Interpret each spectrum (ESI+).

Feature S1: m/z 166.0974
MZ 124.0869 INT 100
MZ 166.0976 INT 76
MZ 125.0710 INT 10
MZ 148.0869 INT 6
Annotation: Assigned ions: 148.0869 C8H10N3+, 125.0710 C6H9N2O+, 124.0869 C6H10N3+. The ion is C8H12N3O+. Likely class: Organonitrogen compounds. Confidence 1.00. Observed at 6.2 min.

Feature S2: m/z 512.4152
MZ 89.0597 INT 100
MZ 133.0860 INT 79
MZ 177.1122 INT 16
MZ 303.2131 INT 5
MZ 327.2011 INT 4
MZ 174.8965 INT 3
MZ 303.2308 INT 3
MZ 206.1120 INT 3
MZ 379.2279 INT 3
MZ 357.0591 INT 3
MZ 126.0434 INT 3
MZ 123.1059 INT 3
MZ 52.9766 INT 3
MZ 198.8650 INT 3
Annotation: Assigned ions: 177.1122 C8H17O4+, 133.0860 C6H13O3+, 89.0597 C4H9O2+. C26H58NO8+; most likely C26H54O8 as [M+NH4]+. No structure assigned. Likely class: Organooxygen compounds. Confidence 0.94. Observed at 6.2 min.
Chance of each structure for C26H54O8 [M+NH4]+: Dodecylheptaglycol, CCCCCCCCCCCCOCCOCCOCCOCCOCCOCCOCCO, p=0.30; CCCCCCCCCCC(C)OCCOCCOCCOCCOCCOCCOCCO (in silico), p=0.05; something else, p=0.65

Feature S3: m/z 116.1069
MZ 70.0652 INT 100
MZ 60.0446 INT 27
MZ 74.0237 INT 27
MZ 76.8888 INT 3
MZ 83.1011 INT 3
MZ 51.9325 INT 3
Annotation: Peaks explained: 70.0652 C4H8N+, 60.0446 C2H6NO+. The ion is C6H14NO+. Confidence 0.99. Observed at 6.2 min.

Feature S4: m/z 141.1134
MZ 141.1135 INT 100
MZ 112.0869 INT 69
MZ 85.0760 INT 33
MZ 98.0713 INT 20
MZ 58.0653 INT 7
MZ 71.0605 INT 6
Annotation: Methenamine, C6H12N4, [M+H]+, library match (level 2). SMILES C1N2CN3CN1CN(C2)C3 Regioisomers cannot be ruled out by MS2. Belongs to Organoheterocyclic compounds / Triazinanes. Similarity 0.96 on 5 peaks. Observed at 6.2 min.

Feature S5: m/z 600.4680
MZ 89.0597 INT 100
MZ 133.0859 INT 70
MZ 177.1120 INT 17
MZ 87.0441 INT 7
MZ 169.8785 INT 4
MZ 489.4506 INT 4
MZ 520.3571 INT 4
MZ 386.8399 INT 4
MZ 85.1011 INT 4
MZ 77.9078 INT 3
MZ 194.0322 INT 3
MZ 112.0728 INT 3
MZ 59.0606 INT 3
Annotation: Peaks explained: 177.1120 C8H17O4+, 133.0859 C6H13O3+, 89.0597 C4H9O2+, 87.0441 C4H7O2+. [M+NH4]+ of C30H62O10: Polidocanol, CCCCCCCCCCCCOCCOCCOCCOCCOCCOCCOCCOCCOCCO, or an isomer much like it. Likely class: Organooxygen compounds. Confidence 0.92. Observed at 6.3 min.
Chance of each structure for C30H62O10 [M+NH4]+: Polidocanol, CCCCCCCCCCCCOCCOCCOCCOCCOCCOCCOCCOCCOCCO, p=0.42; something else, p=0.58

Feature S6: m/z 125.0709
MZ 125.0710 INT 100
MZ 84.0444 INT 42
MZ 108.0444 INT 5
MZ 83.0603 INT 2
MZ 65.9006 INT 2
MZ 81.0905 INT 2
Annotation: Fragment formulas: 108.0444 C6H6NO+, 84.0444 C4H6NO+, 83.0603 C4H7N2+. The ion is C6H9N2O+. Confidence 0.99. Observed at 6.3 min.

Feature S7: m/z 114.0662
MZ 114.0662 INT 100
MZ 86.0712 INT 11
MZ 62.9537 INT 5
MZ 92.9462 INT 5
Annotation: C4H8N3O+; most likely C4H7N3O as [M+H]+. No structure assigned. Confidence 0.98. Observed at 6.3 min.
Chance of each structure for C4H7N3O [M+H]+: Creatinine, CN1CC(=O)NC1=N, p=0.30; something else, p=0.70

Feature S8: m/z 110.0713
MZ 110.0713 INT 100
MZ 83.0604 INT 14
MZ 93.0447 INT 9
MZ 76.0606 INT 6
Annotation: Fragment formulas: 93.0447 C5H5N2+, 83.0604 C4H7N2+. C5H8N3+; most likely C5H7N3 as [M+H]+. No structure assigned. Confidence 0.94. Observed at 6.3 min.
Chance of each structure for C5H7N3 [M+H]+: 2,3-Diaminopyridine, Nc1cccnc1N, p=0.28; 2,4-diaminopyridine, Nc1ccnc(N)c1, p=0.08; something else, p=0.64

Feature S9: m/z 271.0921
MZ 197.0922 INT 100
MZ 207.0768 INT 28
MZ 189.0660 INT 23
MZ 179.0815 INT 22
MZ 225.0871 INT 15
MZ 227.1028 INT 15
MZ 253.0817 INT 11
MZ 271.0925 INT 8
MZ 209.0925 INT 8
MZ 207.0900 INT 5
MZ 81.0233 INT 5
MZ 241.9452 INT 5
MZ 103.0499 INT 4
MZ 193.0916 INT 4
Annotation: Peaks explained: 227.1028 C10H15N2O4+, 225.0871 C10H13N2O4+, 207.0768 C10H11N2O3+, 197.0922 C9H13N2O3+, 189.0660 C10H9N2O2+, 179.0815 C9H11N2O2+. C11H15N2O6+; most likely C11H14N2O6 as [M+H]+. No structure assigned. Confidence 0.87. Observed at 6.3 min.

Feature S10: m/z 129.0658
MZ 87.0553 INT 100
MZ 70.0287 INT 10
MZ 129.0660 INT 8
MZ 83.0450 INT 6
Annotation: Fragments: 87.0553 C3H7N2O+, 70.0287 C3H4NO+. C5H9N2O2+; most likely C5H8N2O2 as [M+H]+. No structure assigned. Confidence 0.90. Observed at 6.3 min.
Chance of each structure for C5H8N2O2 [M+H]+: 1-acetylimidazolidin-2-one, CC(=O)N1CCNC1=O, p=0.28; something else, p=0.72

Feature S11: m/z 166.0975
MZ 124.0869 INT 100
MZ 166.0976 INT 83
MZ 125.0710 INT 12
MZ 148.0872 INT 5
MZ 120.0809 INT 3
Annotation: Fragment formulas: 125.0710 C6H9N2O+, 124.0869 C6H10N3+. The ion is C8H12N3O+. Likely class: Organonitrogen compounds. Confidence 1.00. Observed at 6.3 min.

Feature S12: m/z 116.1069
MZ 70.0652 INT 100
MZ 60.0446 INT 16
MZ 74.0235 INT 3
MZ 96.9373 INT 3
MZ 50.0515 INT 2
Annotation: Main product ions: 70.0652 C4H8N+, 60.0446 C2H6NO+. The ion is C6H14NO+. Confidence 1.00. Observed at 6.4 min.

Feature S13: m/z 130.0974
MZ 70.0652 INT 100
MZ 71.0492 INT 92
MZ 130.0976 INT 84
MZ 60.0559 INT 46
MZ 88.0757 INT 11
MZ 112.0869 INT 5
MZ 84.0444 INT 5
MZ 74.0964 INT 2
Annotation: Assigned ions: 71.0492 C4H7O+, 70.0652 C4H8N+. The ion is C5H12N3O+. Possibly formed in the source. Confidence 1.00. Observed at 6.4 min.

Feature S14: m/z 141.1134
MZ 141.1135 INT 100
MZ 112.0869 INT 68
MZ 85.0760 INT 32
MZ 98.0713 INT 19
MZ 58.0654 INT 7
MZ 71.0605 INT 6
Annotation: Main product ions: 112.0869 C5H10N3+, 98.0713 C4H8N3+, 85.0760 C4H9N2+, 58.0654 C3H8N+. Putatively Methenamine (C6H12N4, [M+H]+): C1N2CN3CN1CN(C2)C3. Compound class: Organoheterocyclic compounds / Triazinanes. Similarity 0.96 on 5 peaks. Observed at 6.4 min.

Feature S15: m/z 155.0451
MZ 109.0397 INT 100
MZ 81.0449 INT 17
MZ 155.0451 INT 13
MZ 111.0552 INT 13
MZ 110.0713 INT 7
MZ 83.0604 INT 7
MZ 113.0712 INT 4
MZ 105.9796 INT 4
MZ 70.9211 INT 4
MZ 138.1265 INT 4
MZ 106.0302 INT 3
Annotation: Peaks explained: 111.0552 C5H7N2O+, 109.0397 C5H5N2O+, 81.0449 C4H5N2+. C6H7N2O3+; most likely C6H6N2O3 as [M+H]+. No structure assigned. Confidence 0.94. Observed at 6.4 min.
Chance of each structure for C6H6N2O3 [M+H]+: 3-(1H-imidazol-5-yl)-2-oxopropanoic acid, O=C(O)C(=O)Cc1cnc[nH]1, p=0.44; something else, p=0.56

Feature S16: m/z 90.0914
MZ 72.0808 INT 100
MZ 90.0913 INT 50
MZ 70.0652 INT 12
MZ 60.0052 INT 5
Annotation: C4H12NO+; most likely C4H11NO as [M+H]+. No structure assigned. Likely class: Organonitrogen compounds. Confidence 0.98. Observed at 6.4 min.
Chance of each structure for C4H11NO [M+H]+: Dimethylethanolamine, CN(C)CCO, p=0.42; 2-(ethylamino)ethanol, CCNCCO, p=0.08; something else, p=0.50

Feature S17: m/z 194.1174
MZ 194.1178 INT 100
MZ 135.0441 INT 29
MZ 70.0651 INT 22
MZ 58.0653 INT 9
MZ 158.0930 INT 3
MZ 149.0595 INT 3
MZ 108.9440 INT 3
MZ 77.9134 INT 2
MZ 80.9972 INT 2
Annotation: Peaks explained: 149.0595 C9H9O2+, 135.0441 C8H7O2+, 70.0651 C4H8N+, 58.0653 C3H8N+. The ion is C11H16NO2+. Confidence 0.98. Observed at 6.4 min.
Chance of each structure for C11H15NO2 [M+H]+: 4-[2-(prop-2-enylamino)ethyl]benzene-1,2-diol, C=CCNCCc1ccc(O)c(O)c1, p=0.32; 3,4-Methylenedioxy-N-methylamphetamine (MDMA), CNC(C)Cc1ccc2c(c1)OCO2, p=0.12; something else, p=0.56

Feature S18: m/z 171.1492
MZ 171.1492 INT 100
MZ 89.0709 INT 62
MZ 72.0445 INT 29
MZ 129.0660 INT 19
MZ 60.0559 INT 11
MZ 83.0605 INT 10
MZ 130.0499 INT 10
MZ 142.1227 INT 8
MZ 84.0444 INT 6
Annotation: Peaks explained: 142.1227 C8H16NO+, 89.0709 C3H9N2O+, 83.0605 C4H7N2+, 72.0445 C3H6NO+. C9H19N2O+; most likely C9H18N2O as [M+H]+. No structure assigned. Confidence 0.96. Observed at 6.4 min.
Chance of each structure for C9H18N2O [M+H]+: 3-Cyclohexyl-1,1-dimethylurea, CN(C)C(=O)NC1CCCCC1, p=0.12; something else, p=0.88

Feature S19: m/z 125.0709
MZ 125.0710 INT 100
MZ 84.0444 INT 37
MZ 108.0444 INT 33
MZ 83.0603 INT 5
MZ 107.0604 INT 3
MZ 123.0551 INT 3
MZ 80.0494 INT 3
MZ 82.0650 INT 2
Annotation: Main product ions: 108.0444 C6H6NO+, 84.0444 C4H6NO+. The ion is C6H9N2O+. Confidence 1.00. Observed at 6.5 min.

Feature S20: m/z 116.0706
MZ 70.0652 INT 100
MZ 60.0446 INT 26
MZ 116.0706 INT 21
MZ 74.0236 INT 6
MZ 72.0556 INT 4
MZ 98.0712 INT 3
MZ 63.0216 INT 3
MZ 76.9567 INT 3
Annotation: Assigned ions: 74.0236 C2H4NO2+, 70.0652 C4H8N+, 60.0446 C2H6NO+. The ion is C5H10NO2+. Likely class: Carboxylic acids and derivatives. Confidence 1.00. Observed at 6.5 min.

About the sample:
Species: Komagataella phaffii
Acquired on: Q Exactive HF
Preparation in this study: HILIC separation on ACQUITY UPLC BEH Amide column (2.1x100 mm, 1.7 um); A: water, 10 mM ammonium formate, 0.1% formic acid; B: 80% acetonitrile, same additives; Q Exactive HF, data-dependent MS/MS.
Carbon isotope: 12C (unlabelled)
Method: HILIC BEH Amide, positive mode, ddMS2, Q Exactive HF
Study: Komagataella phaffii metabolites BEH Amide 10mM HCOONH4 15min
MassIVE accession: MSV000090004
